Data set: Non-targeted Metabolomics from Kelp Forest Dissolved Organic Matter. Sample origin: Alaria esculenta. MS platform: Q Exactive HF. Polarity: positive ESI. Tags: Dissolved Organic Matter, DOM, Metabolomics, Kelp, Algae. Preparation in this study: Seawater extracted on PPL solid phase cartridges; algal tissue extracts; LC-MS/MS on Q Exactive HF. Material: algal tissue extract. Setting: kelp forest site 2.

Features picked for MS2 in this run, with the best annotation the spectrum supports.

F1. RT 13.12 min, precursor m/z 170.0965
55.055 1 C4H7+
92.050 13 C6H6N+ (loss of C6H6)
93.058 13 C6H7N+•
114.128 3
153.070 1 C12H9+ (loss of NH3)
170.096 100 C12H12N+ (precursor)
Call: Ion formula C12H12N+; adduct and structure open.

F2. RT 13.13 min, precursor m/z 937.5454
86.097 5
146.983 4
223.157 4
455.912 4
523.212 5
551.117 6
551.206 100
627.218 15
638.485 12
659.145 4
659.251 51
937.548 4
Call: No annotation.

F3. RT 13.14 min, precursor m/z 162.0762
70.066 11 C4H8N+ (loss of C2H4O4)
73.029 100 C3H5O2+ (loss of C3H7NO2)
116.071 37 C5H10NO2+ (loss of CH2O2)
162.076 6 C6H12NO4+ (precursor)
Call: Ion formula C6H12NO4+; adduct and structure open.

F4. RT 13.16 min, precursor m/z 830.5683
67.055 3
69.070 4
71.073 6
81.070 6 C6H9+
86.097 47 C5H12N+
91.055 6 C7H7+
95.086 4
105.070 3
125.000 11
146.982 47 C2H5NaO4P+
184.073 100
303.319 6
647.499 31
771.491 4
Call: Ion formula C46H82NNaO8P+; adduct and structure open. Class: Glycerophospholipids.

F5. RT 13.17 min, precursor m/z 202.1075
73.029 100 C3H5O2+
84.081 3
130.086 47 C6H12NO2+ (loss of C3H4O2)
156.102 2
202.107 45 C9H16NO4+ (precursor)
Call: Ion formula C9H16NO4+; adduct and structure open.

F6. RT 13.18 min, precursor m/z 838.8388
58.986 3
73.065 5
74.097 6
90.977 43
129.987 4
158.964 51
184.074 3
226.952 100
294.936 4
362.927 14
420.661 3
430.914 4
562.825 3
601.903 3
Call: No confident match or formula.

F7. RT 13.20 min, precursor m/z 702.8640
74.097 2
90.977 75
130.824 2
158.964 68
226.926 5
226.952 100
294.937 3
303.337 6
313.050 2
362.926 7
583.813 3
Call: Not annotated.

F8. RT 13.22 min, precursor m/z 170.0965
68.045 1
77.062 1
92.050 13 C6H6N+ (loss of C6H6)
93.058 14 C6H7N+•
114.128 4
125.076 1
141.961 1
153.070 1 C12H9+ (loss of NH3)
170.096 100 C12H12N+ (precursor)
Call: Ion formula C12H12N+; adduct and structure open.

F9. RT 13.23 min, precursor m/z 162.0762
70.066 11 C4H8N+ (loss of C2H4O4)
73.029 100 C3H5O2+ (loss of C3H7NO2)
116.071 35 C5H10NO2+ (loss of CH2O2)
162.076 5 C6H12NO4+ (precursor)
Call: Ion formula C6H12NO4+; adduct and structure open.

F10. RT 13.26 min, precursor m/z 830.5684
60.082 3
67.055 4
81.070 4
86.097 50 C5H12N+
95.086 4 C7H11+
109.101 3
125.000 13
146.982 43 C2H5NaO4P+
184.073 100
303.330 8
489.242 4
647.501 37
771.486 5
830.568 5 C46H82NNaO8P+ (precursor)
Call: Ion formula C46H82NNaO8P+; adduct and structure open.

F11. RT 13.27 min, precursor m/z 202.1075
73.029 100 C3H5O2+
84.081 3
130.086 49 C6H12NO2+ (loss of C3H4O2)
156.102 2
202.107 47 C9H16NO4+ (precursor)
Call: Ion formula C9H16NO4+; adduct and structure open.

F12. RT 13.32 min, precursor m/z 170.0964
65.040 1 C5H5+
92.050 13 C6H6N+ (loss of C6H6)
93.058 12 C6H7N+•
114.128 4
151.026 1
153.070 2 C12H9+ (loss of NH3)
167.043 1
170.096 100 C12H12N+ (precursor)
Call: Ion formula C12H12N+; adduct and structure open.

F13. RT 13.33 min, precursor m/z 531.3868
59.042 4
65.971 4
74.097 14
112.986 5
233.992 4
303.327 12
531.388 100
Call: Not annotated.

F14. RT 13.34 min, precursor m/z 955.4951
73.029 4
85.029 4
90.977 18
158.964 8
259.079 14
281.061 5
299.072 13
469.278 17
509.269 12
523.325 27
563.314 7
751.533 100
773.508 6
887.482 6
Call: No confident match or formula.

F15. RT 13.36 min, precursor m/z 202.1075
73.029 100 C3H5O2+
84.081 3
130.086 46 C6H12NO2+ (loss of C3H4O2)
156.102 2
202.108 45 C9H16NO4+ (precursor)
Call: Ion formula C9H16NO4+; adduct and structure open.

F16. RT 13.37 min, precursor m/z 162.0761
70.066 10 C4H8N+ (loss of C2H4O4)
73.029 100 C3H5O2+ (loss of C3H7NO2)
116.071 33 C5H10NO2+ (loss of CH2O2)
162.076 5 C6H12NO4+ (precursor)
Call: Ion formula C6H12NO4+; adduct and structure open.

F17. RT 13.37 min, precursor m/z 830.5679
60.081 5 C3H10N+
69.071 5 C5H9+
71.074 4
86.097 38 C5H12N+
95.086 4 C7H11+
125.000 7
146.982 29 C2H5NaO4P+
184.073 100
217.056 10
217.081 4
303.318 3
625.513 4
647.500 29 C34H73NaO7P+
771.483 4
Call: Ion formula C46H82NNaO8P+; adduct and structure open. Class: Glycerophospholipids.

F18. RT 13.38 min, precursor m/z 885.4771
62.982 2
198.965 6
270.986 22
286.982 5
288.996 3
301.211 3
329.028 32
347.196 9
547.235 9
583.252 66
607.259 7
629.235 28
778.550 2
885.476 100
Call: No annotation.

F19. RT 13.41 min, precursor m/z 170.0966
58.922 1
78.087 1
92.050 13 C6H6N+ (loss of C6H6)
93.058 11 C6H7N+•
114.128 3
129.998 1
153.070 1 C12H9+ (loss of NH3)
170.097 100 C12H12N+ (precursor)
Call: Ion formula C12H12N+; adduct and structure open.

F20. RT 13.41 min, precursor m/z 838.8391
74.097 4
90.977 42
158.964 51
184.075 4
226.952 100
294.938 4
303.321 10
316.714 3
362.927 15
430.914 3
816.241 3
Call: No annotation.

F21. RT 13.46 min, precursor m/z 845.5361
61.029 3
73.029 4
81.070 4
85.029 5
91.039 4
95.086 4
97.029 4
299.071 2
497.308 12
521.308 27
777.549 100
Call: No annotation.

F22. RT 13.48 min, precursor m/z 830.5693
60.082 3
71.073 3
74.097 48 C4H12N+
75.100 7
86.097 39 C5H12N+
91.055 4
95.086 4 C7H11+
125.000 12
146.982 30 C2H5NaO4P+
184.073 100
625.508 3
647.502 29
771.489 4
830.564 4 C46H82NNaO8P+ (precursor)
Call: Ion formula C46H82NNaO8P+; adduct and structure open.

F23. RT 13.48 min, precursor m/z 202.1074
73.029 100 C3H5O2+
84.081 4 C5H10N+
130.086 47 C6H12NO2+ (loss of C3H4O2)
156.102 2
161.083 2
202.107 43 C9H16NO4+ (precursor)
Call: Ion formula C9H16NO4+; adduct and structure open.

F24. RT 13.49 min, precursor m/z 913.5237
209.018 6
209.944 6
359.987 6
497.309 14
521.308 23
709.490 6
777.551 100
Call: Unassigned.

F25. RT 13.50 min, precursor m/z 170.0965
50.078 1
76.896 1
92.050 12 C6H6N+ (loss of C6H6)
93.058 11 C6H7N+•
99.936 1
114.128 3
138.039 1
153.070 1 C12H9+ (loss of NH3)
170.096 100 C12H12N+ (precursor)
Call: Ion formula C12H12N+; adduct and structure open. Class: Benzene and substituted derivatives.

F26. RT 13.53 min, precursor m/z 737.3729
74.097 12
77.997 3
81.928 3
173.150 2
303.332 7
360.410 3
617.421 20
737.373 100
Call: No confident match or formula.

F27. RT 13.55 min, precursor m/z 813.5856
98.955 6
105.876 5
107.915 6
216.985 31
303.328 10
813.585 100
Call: No annotation.

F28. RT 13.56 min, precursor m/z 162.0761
70.066 12 C4H8N+ (loss of C2H4O4)
73.029 100 C3H5O2+ (loss of C3H7NO2)
116.071 35 C5H10NO2+ (loss of CH2O2)
162.076 5 C6H12NO4+ (precursor)
Call: Ion formula C6H12NO4+; adduct and structure open.

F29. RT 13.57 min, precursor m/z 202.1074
73.029 100 C3H5O2+
84.081 3
130.086 46 C6H12NO2+ (loss of C3H4O2)
202.107 44 C9H16NO4+ (precursor)
Call: Ion formula C9H16NO4+; adduct and structure open. Class: Carboxylic acids and derivatives.

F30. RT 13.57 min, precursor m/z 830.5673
60.081 6 C3H10N+
67.055 4 C5H7+
79.055 4 C6H7+
81.070 4
86.097 48 C5H12N+
91.054 5 C7H7+
95.086 4 C7H11+
125.000 12
146.982 43 C2H5NaO4P+
184.073 100
303.313 6
647.500 32 C34H73NaO7P+
771.488 6
830.561 6 C46H82NNaO8P+ (precursor)
Call: Ion formula C46H82NNaO8P+; adduct and structure open. Class: Glycerophospholipids.

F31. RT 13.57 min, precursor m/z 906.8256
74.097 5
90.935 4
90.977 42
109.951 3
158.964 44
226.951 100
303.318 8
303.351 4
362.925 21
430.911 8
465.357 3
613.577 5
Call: Not annotated.

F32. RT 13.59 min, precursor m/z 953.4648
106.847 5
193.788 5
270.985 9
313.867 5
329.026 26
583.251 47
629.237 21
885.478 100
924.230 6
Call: Unknown.

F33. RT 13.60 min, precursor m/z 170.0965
57.070 1
92.050 12 C6H6N+ (loss of C6H6)
93.058 12 C6H7N+•
114.128 2
143.086 1 C11H11+ (loss of HCN)
153.070 1 C12H9+ (loss of NH3)
170.096 100 C12H12N+ (precursor)
Call: Ion formula C12H12N+; adduct and structure open.
